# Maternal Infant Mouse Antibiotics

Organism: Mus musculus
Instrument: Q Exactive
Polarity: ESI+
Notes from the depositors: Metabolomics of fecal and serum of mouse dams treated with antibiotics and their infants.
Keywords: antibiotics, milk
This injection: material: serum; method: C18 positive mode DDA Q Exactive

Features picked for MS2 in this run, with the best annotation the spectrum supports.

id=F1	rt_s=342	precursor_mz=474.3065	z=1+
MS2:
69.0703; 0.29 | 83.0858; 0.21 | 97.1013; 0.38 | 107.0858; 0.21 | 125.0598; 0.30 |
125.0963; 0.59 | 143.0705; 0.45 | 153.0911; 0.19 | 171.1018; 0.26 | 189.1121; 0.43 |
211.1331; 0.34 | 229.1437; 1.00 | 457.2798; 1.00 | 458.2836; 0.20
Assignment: Ion formula C24H44NO8+; adduct and structure open. Estimated probability 0.98.
Annotated peaks: 69.0703: C5H9+; 83.0858: C6H11+; 97.1013: C7H13+; 107.0858: C8H11+; 125.0598: C7H9O2+; 125.0963: C8H13O+; 143.0705: C7H11O3+; 153.0911: C9H13O2+; 171.1018: C9H15O3+; 189.1121: C9H17O4+; 211.1331: C12H19O3+; 229.1437: C12H21O4+; 457.2798: C24H41O8+ (loss of NH3)

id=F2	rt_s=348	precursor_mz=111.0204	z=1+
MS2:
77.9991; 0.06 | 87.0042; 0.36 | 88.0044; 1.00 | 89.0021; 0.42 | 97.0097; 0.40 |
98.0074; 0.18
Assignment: Not annotated.

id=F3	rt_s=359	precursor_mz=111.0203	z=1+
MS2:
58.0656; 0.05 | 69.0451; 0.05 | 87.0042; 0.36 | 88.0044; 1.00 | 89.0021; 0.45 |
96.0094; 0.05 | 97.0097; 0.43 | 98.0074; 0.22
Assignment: Not annotated.

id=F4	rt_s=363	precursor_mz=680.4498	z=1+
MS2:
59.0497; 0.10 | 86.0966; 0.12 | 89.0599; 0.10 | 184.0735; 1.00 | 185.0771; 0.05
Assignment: [M]+ of PC 26:1;O2, C34H67NO10P. Estimated probability 0.96.
Annotated peaks: 59.0497: C3H7O+; 86.0966: C5H12N+; 184.0735: C5H15NO4P+

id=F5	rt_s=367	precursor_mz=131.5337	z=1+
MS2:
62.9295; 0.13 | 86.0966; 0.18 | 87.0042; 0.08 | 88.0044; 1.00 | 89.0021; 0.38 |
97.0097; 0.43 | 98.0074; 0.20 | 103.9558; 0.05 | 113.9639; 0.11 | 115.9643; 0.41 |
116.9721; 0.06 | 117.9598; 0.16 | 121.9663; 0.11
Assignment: No annotation.

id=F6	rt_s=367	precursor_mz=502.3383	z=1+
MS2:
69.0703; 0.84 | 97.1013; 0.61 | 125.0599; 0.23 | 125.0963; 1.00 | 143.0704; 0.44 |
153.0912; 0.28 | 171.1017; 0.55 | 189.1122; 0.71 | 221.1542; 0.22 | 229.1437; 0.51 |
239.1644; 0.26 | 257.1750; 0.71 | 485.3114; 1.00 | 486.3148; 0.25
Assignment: Ion C26H48NO8+, likely [M+NH4]+ of C26H44O8; structure open. Estimated probability 0.90.
Annotated peaks: 69.0703: C5H9+; 97.1013: C7H13+; 125.0599: C7H9O2+; 125.0963: C8H13O+; 143.0704: C7H11O3+; 153.0912: C9H13O2+; 171.1017: C9H15O3+; 189.1122: C9H17O4+; 221.1542: C14H21O2+; 229.1437: C12H21O4+; 239.1644: C14H23O3+; 257.1750: C14H25O4+; 485.3114: C26H45O8+ (loss of NH3)

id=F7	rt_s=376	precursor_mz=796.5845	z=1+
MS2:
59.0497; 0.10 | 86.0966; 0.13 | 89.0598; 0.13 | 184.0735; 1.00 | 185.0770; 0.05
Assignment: The ion is best explained as C45H83NO8P+.
Annotated peaks: 59.0497: C3H7O+; 86.0966: C5H12N+; 184.0735: C5H15NO4P+

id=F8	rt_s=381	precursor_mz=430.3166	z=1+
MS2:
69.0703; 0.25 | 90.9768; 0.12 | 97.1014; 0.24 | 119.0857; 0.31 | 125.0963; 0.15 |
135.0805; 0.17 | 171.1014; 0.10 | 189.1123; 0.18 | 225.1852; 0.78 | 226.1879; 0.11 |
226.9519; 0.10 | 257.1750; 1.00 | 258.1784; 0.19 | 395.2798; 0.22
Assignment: Ion C23H44NO6+, likely [M+NH4]+ of C23H40O6; structure open. Estimated probability 0.91.
Annotated peaks: 69.0703: C5H9+; 97.1014: C7H13+; 119.0857: C9H11+; 125.0963: C8H13O+; 135.0805: C9H11O+; 171.1014: C9H15O3+; 189.1123: C9H17O4+; 225.1852: C14H25O2+; 257.1750: C14H25O4+ (loss of C9H19NO2); 395.2798: C23H39O5+ (loss of H2O + NH3)

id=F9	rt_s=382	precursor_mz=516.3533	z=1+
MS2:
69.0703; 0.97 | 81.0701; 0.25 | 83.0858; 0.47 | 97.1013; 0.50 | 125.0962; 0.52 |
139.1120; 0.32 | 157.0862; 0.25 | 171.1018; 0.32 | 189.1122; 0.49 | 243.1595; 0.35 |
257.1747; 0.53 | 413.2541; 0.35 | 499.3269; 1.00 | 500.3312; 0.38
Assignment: Ion formula probably C27H50NO8+. Estimated probability 0.56.
Annotated peaks: 69.0703: C5H9+; 81.0701: C6H9+; 83.0858: C6H11+; 97.1013: C7H13+; 125.0962: C8H13O+; 139.1120: C9H15O+; 157.0862: C8H13O3+; 171.1018: C9H15O3+; 189.1122: C9H17O4+; 243.1595: C13H23O4+; 257.1747: C14H25O4+; 413.2541: C22H37O7+ (loss of C5H13NO); 499.3269: C27H47O8+ (loss of NH3)

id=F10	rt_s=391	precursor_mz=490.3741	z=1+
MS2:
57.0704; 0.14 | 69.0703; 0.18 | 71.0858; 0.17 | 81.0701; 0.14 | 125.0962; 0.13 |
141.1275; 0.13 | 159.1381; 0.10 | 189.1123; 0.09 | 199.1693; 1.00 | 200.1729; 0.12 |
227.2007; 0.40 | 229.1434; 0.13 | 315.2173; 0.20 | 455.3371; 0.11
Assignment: Ion C26H52NO7+, likely [M+NH4]+ of C26H48O7; structure open. Estimated probability 0.92.
Annotated peaks: 57.0704: C4H9+; 69.0703: C5H9+; 71.0858: C5H11+; 81.0701: C6H9+; 125.0962: C8H13O+; 141.1275: C9H17O+; 159.1381: C9H19O2+; 189.1123: C9H17O4+; 199.1693: C12H23O2+; 227.2007: C14H27O2+; 229.1434: C12H21O4+; 315.2173: C17H31O5+ (loss of C9H21NO2); 455.3371: C26H47O6+ (loss of H2O + NH3)

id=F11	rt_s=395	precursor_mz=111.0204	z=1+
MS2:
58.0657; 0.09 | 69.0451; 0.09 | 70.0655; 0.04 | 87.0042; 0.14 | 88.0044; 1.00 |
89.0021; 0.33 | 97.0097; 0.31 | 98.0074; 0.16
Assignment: Not annotated.

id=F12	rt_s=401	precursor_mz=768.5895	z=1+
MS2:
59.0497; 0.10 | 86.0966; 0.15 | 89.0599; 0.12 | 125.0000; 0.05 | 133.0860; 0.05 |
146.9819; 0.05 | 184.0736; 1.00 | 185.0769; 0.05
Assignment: Ion formula C44H83NO7P+; adduct and structure open. Likely class: Glycerophospholipids. Estimated probability 0.96.
Annotated peaks: 59.0497: C3H7O+; 86.0966: C5H12N+; 125.0000: C2H6O4P+; 184.0736: C5H15NO4P+

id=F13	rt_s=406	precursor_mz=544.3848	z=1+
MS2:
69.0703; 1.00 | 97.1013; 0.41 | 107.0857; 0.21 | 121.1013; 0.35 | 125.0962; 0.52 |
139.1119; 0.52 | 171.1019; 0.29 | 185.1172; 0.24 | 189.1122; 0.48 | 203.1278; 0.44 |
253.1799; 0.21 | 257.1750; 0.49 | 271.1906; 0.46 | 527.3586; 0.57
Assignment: Ion C29H54NO8+, likely [M+NH4]+ of C29H50O8; structure open. Estimated probability 0.96.
Annotated peaks: 69.0703: C5H9+; 97.1013: C7H13+; 107.0857: C8H11+; 121.1013: C9H13+; 125.0962: C8H13O+; 139.1119: C9H15O+; 171.1019: C9H15O3+; 185.1172: C10H17O3+; 189.1122: C9H17O4+; 203.1278: C10H19O4+; 253.1799: C15H25O3+; 257.1750: C14H25O4+; 271.1906: C15H27O4+; 527.3586: C29H51O8+ (loss of NH3)

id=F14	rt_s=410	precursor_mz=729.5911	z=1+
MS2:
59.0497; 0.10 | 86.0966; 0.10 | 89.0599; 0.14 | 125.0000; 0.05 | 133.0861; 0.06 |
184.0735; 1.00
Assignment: [M+H]+ of SM 36:2;O2, C41H81N2O6P. Estimated probability 0.96.
Annotated peaks: 59.0497: C3H7O+; 86.0966: C5H12N+; 125.0000: C2H6O4P+; 184.0735: C5H15NO4P+

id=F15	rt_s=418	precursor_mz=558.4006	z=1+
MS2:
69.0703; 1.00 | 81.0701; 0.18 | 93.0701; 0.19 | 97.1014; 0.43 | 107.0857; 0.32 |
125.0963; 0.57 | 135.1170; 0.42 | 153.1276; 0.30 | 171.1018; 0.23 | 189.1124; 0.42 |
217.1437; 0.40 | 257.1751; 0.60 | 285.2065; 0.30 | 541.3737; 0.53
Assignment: Ion C30H56NO8+, likely [M+NH4]+ of C30H52O8; structure open. Estimated probability 0.94.
Annotated peaks: 69.0703: C5H9+; 81.0701: C6H9+; 93.0701: C7H9+; 97.1014: C7H13+; 107.0857: C8H11+; 125.0963: C8H13O+; 135.1170: C10H15+; 153.1276: C10H17O+; 171.1018: C9H15O3+; 189.1124: C9H17O4+; 217.1437: C11H21O4+; 257.1751: C14H25O4+; 285.2065: C16H29O4+; 541.3737: C30H53O8+ (loss of NH3)

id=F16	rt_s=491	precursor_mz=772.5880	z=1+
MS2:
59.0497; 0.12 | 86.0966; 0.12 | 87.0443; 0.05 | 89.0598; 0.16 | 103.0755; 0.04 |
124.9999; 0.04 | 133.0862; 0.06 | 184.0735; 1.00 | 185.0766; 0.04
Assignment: Ion formula C43H83NO8P+; adduct and structure open. Estimated probability 1.00.
Annotated peaks: 59.0497: C3H7O+; 86.0966: C5H12N+; 87.0443: C4H7O2+; 103.0755: C5H11O2+; 124.9999: C2H6O4P+; 184.0735: C5H15NO4P+
